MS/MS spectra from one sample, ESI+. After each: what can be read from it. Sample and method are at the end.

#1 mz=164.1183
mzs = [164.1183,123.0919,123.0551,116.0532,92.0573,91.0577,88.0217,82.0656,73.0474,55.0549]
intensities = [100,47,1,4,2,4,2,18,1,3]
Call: Ion formula C9H14N3+; adduct and structure open. Estimated probability 1.00. RT 0.3 min.
Peak assignments: 55.0549 C4H7+; 82.0656 C5H8N+; 123.0919 C7H11N2+; 164.1183 precursor

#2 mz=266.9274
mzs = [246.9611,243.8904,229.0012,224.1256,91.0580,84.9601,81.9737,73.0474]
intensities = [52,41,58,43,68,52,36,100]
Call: Unassigned. RT 0.8 min.

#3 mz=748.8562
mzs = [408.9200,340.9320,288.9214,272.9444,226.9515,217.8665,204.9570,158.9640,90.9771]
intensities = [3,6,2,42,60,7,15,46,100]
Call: No annotation. RT 0.9 min.

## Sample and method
Instrument: Q Exactive HF
Preparation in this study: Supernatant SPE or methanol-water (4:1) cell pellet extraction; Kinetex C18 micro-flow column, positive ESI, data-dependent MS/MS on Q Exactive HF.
Sample metadata: run type: medium control; method: C18 reverse phase, positive ESI, Q Exactive HF
Project: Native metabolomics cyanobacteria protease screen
Tags: Native metabolomics, Cyanobacteria, Protease, Inhibitor
